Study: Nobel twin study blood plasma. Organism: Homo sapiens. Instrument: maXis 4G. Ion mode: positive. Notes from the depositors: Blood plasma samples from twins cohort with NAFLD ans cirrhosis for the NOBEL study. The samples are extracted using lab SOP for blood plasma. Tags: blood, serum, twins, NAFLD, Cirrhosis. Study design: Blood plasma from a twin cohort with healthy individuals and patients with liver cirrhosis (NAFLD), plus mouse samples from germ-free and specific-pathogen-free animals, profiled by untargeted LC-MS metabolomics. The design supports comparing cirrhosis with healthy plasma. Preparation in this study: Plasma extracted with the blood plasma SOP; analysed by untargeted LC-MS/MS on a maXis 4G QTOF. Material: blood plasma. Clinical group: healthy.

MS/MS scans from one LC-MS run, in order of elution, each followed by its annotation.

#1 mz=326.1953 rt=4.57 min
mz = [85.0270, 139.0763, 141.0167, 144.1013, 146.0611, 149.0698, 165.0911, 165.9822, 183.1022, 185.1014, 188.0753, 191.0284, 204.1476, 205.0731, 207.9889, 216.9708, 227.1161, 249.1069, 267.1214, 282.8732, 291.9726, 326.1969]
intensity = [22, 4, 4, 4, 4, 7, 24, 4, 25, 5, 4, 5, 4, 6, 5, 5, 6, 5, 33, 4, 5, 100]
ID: Level 3: CAR 10:3;O | C17H27NO5 | [M+H]+.
Peaks: 326.1969 precursor; 267.1214 C14H19O5+ (loss of C3H9N); 165.0911 C10H13O2+ (loss of C7H15NO3); 144.1013 C7H14NO2+ (loss of C10H14O3); 141.0167 C6H5O4+ (loss of C11H23NO)

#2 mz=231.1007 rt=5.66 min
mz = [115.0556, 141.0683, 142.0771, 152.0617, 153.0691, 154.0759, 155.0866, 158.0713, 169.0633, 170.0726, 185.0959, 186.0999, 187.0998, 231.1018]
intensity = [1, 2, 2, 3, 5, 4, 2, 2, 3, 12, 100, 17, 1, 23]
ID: The ion is C14H15O3+. Likely class: Naphthalenes.
Peaks: 231.1018 precursor; 185.0959 C13H13O+ (loss of CH2O2); 170.0726 C12H10O+•; 153.0691 C12H9+ (loss of C2H6O3)

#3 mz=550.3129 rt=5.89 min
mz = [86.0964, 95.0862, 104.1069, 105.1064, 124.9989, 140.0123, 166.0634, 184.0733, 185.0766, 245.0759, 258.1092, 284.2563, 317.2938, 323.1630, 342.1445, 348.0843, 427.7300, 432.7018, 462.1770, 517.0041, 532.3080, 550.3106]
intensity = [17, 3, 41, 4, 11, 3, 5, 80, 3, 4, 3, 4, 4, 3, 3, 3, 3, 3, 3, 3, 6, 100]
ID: The ion is C26H49NO9P+. Likely class: Glycerophospholipids.
Peaks: 550.3106 precursor; 284.2563 C17H34NO2+; 124.9989 C2H6O4P+; 104.1069 C5H14NO+; 86.0964 C5H12N+

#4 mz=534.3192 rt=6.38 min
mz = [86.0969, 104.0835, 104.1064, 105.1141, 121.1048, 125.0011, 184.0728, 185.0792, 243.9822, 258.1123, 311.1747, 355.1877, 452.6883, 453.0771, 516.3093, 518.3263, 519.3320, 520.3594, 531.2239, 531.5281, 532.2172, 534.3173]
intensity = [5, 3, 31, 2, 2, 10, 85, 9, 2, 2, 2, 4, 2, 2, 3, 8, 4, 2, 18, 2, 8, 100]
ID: Ion C26H49NO8P+, likely [M+H]+ of C26H48NO8P; structure open. Likely class: Glycerophospholipids.
Ranked candidates for C26H48NO8P [M+H]+: CCCc1oc(CCCCCCCCC(=O)OCC(O)COP(=O)([O-])OCC[N+](C)(C)C)c(C)c1C (in silico): 0.06; CCCc1oc(CCCCCCCCC(=O)OC(CO)COP(=O)([O-])OCC[N+](C)(C)C)c(C)c1C (in silico): 0.04; other: 0.90
Peaks: 534.3173 precursor; 355.1877 C15H32O7P+ (loss of C11H17NO); 185.0792 C9H13O4+; 104.1064 C5H14NO+; 86.0969 C5H12N+

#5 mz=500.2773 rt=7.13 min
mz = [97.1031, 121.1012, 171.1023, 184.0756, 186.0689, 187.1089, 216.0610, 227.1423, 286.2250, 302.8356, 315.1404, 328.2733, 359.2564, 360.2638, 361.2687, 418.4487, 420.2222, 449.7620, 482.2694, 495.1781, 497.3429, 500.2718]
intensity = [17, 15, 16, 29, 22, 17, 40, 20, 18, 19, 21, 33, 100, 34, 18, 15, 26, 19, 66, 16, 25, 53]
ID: Level 4: C25H43NO7P+.
Peaks: 500.2718 precursor; 360.2638 C19H39NO3P+ (loss of C6H4O4); 359.2564 C23H35O3+ (loss of C2H8NO4P); 227.1423 C16H19O+; 121.1012 C9H13+

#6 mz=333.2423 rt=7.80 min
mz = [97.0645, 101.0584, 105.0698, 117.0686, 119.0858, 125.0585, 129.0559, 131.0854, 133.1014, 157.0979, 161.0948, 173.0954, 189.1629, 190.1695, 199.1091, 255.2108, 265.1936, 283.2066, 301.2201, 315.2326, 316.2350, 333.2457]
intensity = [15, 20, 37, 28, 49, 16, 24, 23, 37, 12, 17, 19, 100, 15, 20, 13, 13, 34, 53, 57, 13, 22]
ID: The ion is C21H33O3+.
Peaks: 265.1936 C20H25+ (loss of CH8O3); 189.1629 C14H21+ (loss of C7H12O3); 173.0954 C12H13O+ (loss of C9H20O2); 161.0948 C11H13O+ (loss of C10H20O2); 133.1014 C10H13+; 131.0854 C10H11+; 125.0585 C7H9O2+; 119.0858 C9H11+; 117.0686 C9H9+; 105.0698 C8H9+; 101.0584 C5H9O2+; 97.0645 C6H9O+

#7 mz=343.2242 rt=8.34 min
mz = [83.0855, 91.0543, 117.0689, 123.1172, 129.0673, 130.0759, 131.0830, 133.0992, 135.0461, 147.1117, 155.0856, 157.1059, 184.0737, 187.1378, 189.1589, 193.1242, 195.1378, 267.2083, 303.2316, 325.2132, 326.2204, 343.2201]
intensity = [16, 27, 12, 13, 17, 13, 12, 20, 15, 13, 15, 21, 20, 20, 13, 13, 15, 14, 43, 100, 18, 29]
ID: The ion is C20H32NaO3+.
Peaks: 343.2201 precursor; 326.2204 C20H31NaO2+•; 325.2132 C20H30NaO2+ (loss of H2O); 195.1378 C12H19O2+ (loss of C8H13NaO); 155.0856 C12H11+ (loss of C8H21NaO3); 123.1172 C9H15+; 117.0689 C9H9+; 91.0543 C7H7+; 83.0855 C6H11+

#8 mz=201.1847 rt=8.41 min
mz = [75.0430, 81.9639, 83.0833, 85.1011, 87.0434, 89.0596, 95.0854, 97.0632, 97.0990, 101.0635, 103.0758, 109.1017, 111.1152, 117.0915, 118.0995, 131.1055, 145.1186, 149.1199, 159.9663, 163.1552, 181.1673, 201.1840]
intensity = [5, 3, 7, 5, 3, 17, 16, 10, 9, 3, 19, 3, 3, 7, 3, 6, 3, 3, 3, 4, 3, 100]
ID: The ion is C12H25O2+. Likely class: Fatty Acyls.
Peaks: 201.1840 precursor; 131.1055 C7H15O2+ (loss of C5H10); 117.0915 C6H13O2+ (loss of C6H12); 109.1017 C8H13+ (loss of C4H12O2); 103.0758 C5H11O2+ (loss of C7H14); 95.0854 C7H11+ (loss of C5H14O2); 87.0434 C4H7O2+ (loss of C8H18); 85.1011 C6H13+ (loss of C6H12O2); 75.0430 C3H7O2+ (loss of C9H18)

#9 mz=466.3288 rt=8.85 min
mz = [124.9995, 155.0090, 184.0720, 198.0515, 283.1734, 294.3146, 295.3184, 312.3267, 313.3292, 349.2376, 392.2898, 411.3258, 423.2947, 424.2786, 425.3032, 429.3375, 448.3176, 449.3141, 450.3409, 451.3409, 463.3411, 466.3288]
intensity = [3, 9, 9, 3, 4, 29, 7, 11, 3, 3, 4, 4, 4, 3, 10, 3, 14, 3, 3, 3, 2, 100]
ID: The ion is C23H49NO6P+. Likely class: Glycerophospholipids.
Peaks: 466.3288 precursor; 448.3176 C23H47NO5P+ (loss of H2O); 392.2898 C20H43NO4P+ (loss of C3H6O2); 294.3146 C20H40N+ (loss of C3H9O6P); 198.0515 C5H13NO5P+; 155.0090 C3H8O5P+; 124.9995 C2H6O4P+

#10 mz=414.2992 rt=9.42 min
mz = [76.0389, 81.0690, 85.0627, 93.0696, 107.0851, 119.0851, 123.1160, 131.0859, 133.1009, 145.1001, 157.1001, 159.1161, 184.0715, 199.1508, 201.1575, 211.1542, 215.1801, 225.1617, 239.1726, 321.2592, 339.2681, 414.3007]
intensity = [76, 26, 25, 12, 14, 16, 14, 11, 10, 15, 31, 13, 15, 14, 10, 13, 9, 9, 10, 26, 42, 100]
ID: The ion is C26H40NO3+. Likely class: Steroids and steroid derivatives.
Ranked candidates for C26H41NO4 [M+H-H2O]+: CC(CCC(=O)NCC(=O)O)C1CCC2C3CC=C4CC(O)CCC4(C)C3CCC12C: 0.22; other: 0.78
Peaks: 414.3007 precursor; 159.1161 C12H15+; 157.1001 C12H13+; 145.1001 C11H13+; 133.1009 C10H13+; 131.0859 C10H11+; 123.1160 C9H15+; 119.0851 C9H11+; 107.0851 C8H11+; 93.0696 C7H9+; 81.0690 C6H9+; 76.0389 C2H6NO2+

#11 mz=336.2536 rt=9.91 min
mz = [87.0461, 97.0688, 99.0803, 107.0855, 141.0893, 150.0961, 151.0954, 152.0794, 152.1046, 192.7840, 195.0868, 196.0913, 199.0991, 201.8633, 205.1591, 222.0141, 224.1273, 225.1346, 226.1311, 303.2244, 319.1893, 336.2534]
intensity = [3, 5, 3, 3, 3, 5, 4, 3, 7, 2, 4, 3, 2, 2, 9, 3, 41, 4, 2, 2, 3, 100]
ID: The ion is C20H34NO3+.
Peaks: 336.2534 precursor; 224.1273 C12H18NO3+ (loss of C8H16); 107.0855 C8H11+; 99.0803 C6H11O+

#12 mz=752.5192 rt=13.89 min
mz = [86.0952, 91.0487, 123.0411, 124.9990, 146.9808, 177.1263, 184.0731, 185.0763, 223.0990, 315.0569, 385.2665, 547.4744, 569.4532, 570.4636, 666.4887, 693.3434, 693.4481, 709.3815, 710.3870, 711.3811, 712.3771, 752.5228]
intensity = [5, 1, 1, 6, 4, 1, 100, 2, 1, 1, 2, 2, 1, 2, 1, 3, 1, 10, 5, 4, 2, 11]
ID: The ion is C40H76NNaO8P+. Likely class: Glycerophospholipids. This ion alone may not settle the call.
Peaks: 752.5228 precursor; 146.9808 C2H5NaO4P+; 86.0952 C5H12N+
